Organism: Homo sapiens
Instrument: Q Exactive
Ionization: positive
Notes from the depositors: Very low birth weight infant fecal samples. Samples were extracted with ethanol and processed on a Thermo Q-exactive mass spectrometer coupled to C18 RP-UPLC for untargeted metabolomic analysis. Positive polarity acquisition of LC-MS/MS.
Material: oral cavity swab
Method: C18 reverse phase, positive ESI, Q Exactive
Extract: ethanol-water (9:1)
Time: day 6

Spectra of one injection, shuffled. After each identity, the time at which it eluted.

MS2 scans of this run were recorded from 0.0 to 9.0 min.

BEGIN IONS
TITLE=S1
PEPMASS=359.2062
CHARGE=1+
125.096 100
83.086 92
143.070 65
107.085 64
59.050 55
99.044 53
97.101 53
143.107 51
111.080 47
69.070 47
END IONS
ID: Likely formula C18H30O7 ([M+H]+, ion C18H31O7+). RT 2.6 min.
Annotated peaks: 59.050 C3H7O+ | 69.070 C5H9+ | 83.086 C6H11+ | 97.101 C7H13+ | 99.044 C5H7O2+ | 107.085 C8H11+ | 111.080 C7H11O+ | 143.070 C7H11O3+ | 143.107 C8H15O2+

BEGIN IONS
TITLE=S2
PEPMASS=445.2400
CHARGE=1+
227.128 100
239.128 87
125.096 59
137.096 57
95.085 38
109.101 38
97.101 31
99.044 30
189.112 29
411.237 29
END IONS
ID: Ion formula C22H37O9+; adduct and structure open. RT 3.1 min.
Annotated peaks: 95.085 C7H11+ | 97.101 C7H13+ | 99.044 C5H7O2+ | 109.101 C8H13+ | 137.096 C9H13O+ | 189.112 C9H17O4+ | 227.128 C12H19O4+ | 239.128 C13H19O4+

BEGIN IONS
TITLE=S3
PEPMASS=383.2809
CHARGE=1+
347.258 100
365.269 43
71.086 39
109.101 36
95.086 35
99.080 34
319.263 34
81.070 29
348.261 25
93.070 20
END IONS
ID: Ion formula probably C22H39O5+. RT 4.1 min.
Annotated peaks: 71.086 C5H11+ | 81.070 C6H9+ | 93.070 C7H9+ | 95.086 C7H11+ | 99.080 C6H11O+ | 109.101 C8H13+ | 319.263 C21H35O2+ loss of CH2O2 + H2O | 347.258 C22H35O3+ loss of 2 H2O | 365.269 C22H37O4+ loss of H2O

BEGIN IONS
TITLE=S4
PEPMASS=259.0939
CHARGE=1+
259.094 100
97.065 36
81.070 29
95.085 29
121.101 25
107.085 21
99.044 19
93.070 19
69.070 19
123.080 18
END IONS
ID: Likely formula C13H16O4 ([M+Na]+, ion C13H16NaO4+). RT 3.0 min.
Annotated peaks: 69.070 C5H9+ | 81.070 C6H9+ | 93.070 C7H9+ | 95.085 C7H11+ | 97.065 C6H9O+ | 99.044 C5H7O2+ | 107.085 C8H11+ | 259.094 precursor

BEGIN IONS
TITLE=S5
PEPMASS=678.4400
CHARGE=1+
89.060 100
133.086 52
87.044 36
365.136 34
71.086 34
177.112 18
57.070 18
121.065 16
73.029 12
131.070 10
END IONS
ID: Likely formula C34H60O12 ([M+NH4]+, ion C34H64NO12+). RT 4.2 min.
Structure candidates for C34H60O12 [M+NH4]+, most likely first: CCCCCCCCCc1ccc(OCCOCCOCCOCCOCCOCCOCCOCCOCCOC(=O)O)cc1 (in silico), p=8% | CCCCCCCCc1ccc(OCCOCCOCCOCCOCCOCCOCCOCCOCCOCC(=O)O)cc1, p=4% | CCCCCCCC(=O)c1ccc(OCCOCCOCCOCCOCCOCCOCCOCCOCCOCCO)cc1, p=4% | something else, p=84%
Annotated peaks: 57.070 C4H9+ | 71.086 C5H11+ | 73.029 C3H5O2+ | 87.044 C4H7O2+ | 89.060 C4H9O2+ | 121.065 C8H9O+ | 131.070 C6H11O3+ | 177.112 C8H17O4+ | 365.136 C22H21O5+

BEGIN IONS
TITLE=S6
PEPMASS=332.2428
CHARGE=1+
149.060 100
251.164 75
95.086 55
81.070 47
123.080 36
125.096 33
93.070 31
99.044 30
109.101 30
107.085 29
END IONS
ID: Ion formula C17H34NO5+; adduct and structure open. Another ion of the same compound would help confirm this. RT 2.9 min.
Annotated peaks: 81.070 C6H9+ | 93.070 C7H9+ | 95.086 C7H11+ | 99.044 C5H7O2+ | 107.085 C8H11+ | 109.101 C8H13+ | 149.060 C9H9O2+ | 251.164 C15H23O3+ loss of C2H11NO2

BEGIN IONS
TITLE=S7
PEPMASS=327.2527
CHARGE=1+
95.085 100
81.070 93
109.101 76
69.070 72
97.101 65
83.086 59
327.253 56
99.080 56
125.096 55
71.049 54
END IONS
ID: Ion formula C19H35O4+; adduct and structure open. RT 3.8 min.
Annotated peaks: 69.070 C5H9+ | 71.049 C4H7O+ | 81.070 C6H9+ | 83.086 C6H11+ | 95.085 C7H11+ | 97.101 C7H13+ | 99.080 C6H11O+ | 109.101 C8H13+ | 327.253 precursor

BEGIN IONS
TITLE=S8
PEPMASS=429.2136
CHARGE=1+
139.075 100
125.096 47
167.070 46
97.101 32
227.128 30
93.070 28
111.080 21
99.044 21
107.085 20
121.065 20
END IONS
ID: Ion formula C21H33O9+; adduct and structure open. RT 2.7 min.
Annotated peaks: 93.070 C7H9+ | 97.101 C7H13+ | 99.044 C5H7O2+ | 107.085 C8H11+ | 111.080 C7H11O+ | 121.065 C8H9O+ | 139.075 C8H11O2+ | 167.070 C9H11O3+ | 227.128 C12H19O4+

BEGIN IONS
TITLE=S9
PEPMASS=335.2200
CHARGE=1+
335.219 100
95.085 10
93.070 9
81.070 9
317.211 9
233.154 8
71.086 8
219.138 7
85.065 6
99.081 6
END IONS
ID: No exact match. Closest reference: FA 18:3;O2 ([M+H-H2O]+ 293.2111), shifted by +42.0106 (+C2H2O). That gives C20H31O4+. Treat the relationship as a lead only. RT 4.2 min.
Annotated peaks: 81.070 C6H9+ | 85.065 C5H9O+ | 93.070 C7H9+ | 95.085 C7H11+ | 219.138 C14H19O2+ | 317.211 C20H29O3+ loss of H2O | 335.219 precursor

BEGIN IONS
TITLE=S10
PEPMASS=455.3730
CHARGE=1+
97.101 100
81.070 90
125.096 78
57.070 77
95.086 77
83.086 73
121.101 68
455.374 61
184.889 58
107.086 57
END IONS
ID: Ion formula probably C27H51O5+. RT 5.3 min.
Annotated peaks: 57.070 C4H9+ | 81.070 C6H9+ | 83.086 C6H11+ | 95.086 C7H11+ | 97.101 C7H13+ | 107.086 C8H11+ | 455.374 precursor

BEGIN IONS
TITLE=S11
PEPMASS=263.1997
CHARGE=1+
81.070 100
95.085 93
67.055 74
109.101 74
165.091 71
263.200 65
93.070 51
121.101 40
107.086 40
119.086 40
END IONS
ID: Ion formula C17H27O2+; adduct and structure open. Likely class: Fatty Acyls. RT 4.0 min.
Annotated peaks: 67.055 C5H7+ | 81.070 C6H9+ | 93.070 C7H9+ | 95.085 C7H11+ | 107.086 C8H11+ | 109.101 C8H13+ | 119.086 C9H11+ | 165.091 C10H13O2+ loss of C7H14 | 263.200 precursor

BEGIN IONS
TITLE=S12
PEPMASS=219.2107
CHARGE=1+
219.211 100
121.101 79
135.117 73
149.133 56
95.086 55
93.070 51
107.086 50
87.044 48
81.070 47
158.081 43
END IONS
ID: Ion formula C16H27+; adduct and structure open. RT 4.0 min.
Annotated peaks: 81.070 C6H9+ | 93.070 C7H9+ | 95.086 C7H11+ | 107.086 C8H11+ | 135.117 C10H15+ loss of C6H12 | 149.133 C11H17+ loss of C5H10 | 219.211 precursor

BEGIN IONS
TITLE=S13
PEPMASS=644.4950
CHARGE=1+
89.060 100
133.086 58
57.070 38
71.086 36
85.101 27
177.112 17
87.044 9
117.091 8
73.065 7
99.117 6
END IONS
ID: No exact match. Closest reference: Polidocanol, CCCCCCCCCCCCOCCOCCOCCOCCOCCOCCOCCOCCOCCO ([M+NH4]+ 600.4681), shifted by +44.0262 (+C2H4O). Likely C32H66O11, observed as [M+NH4]+. The formula is firmer than the structure. RT 4.3 min.
Annotated peaks: 57.070 C4H9+ | 71.086 C5H11+ | 73.065 C4H9O+ | 85.101 C6H13+ | 87.044 C4H7O2+ | 89.060 C4H9O2+ | 99.117 C7H15+ | 117.091 C6H13O2+ | 177.112 C8H17O4+

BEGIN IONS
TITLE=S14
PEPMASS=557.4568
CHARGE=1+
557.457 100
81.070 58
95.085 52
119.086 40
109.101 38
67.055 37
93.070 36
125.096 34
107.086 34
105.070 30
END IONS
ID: Ion formula C36H61O4+; adduct and structure open. Likely class: Fatty Acyls. RT 4.1 min.
Annotated peaks: 67.055 C5H7+ | 81.070 C6H9+ | 93.070 C7H9+ | 95.085 C7H11+ | 105.070 C8H9+ | 107.086 C8H11+ | 109.101 C8H13+ | 119.086 C9H11+ | 557.457 precursor

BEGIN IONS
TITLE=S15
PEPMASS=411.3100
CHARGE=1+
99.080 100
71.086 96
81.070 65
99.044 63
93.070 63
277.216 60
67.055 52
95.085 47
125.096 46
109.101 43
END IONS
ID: Ion C24H43O5+; neutral C24H42O5, RDBE 4; structure open. RT 4.0 min.
Annotated peaks: 67.055 C5H7+ | 71.086 C5H11+ | 81.070 C6H9+ | 93.070 C7H9+ | 95.085 C7H11+ | 99.044 C5H7O2+ | 99.080 C6H11O+ | 109.101 C8H13+ | 277.216 C18H29O2+

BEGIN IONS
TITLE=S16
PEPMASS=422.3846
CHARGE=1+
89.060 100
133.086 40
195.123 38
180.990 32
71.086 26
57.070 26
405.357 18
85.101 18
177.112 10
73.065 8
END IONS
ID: Likely formula C23H48O5 ([M+NH4]+, ion C23H52NO5+). RT 5.3 min.
Structure candidates for C23H48O5 [M+NH4]+, most likely first: 2-[2-[2-(2-pentadecoxyethoxy)ethoxy]ethoxy]ethanol, CCCCCCCCCCCCCCCOCCOCCOCCOCCO, p=52% | something else, p=48%
Annotated peaks: 57.070 C4H9+ | 71.086 C5H11+ | 73.065 C4H9O+ | 85.101 C6H13+ | 195.123 C8H19O5+ | 405.357 C23H49O5+ loss of NH3

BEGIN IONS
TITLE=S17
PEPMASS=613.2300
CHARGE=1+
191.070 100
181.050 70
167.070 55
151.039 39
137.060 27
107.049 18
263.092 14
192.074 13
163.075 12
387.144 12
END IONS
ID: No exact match. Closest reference: HDPP-syringaresinol, COc1cc(C(=O)C(CO)Oc2c(OC)cc(C3OCC4C(c5cc(OC)c(O)c(OC)c5)OCC34)cc2OC)cc(OC)c1O ([M+H]+ 643.2385), shifted by -30.0106 (-CH2O). Formula C32H36O12, [M+H]+. Treat the relationship as a lead only. RT 2.9 min.
Annotated peaks: 107.049 C7H7O+ | 137.060 C8H9O2+ | 151.039 C8H7O3+ | 163.075 C10H11O2+ | 167.070 C9H11O3+ | 181.050 C9H9O4+ | 191.070 C11H11O3+ | 263.092 C14H15O5+ | 387.144 C21H23O7+
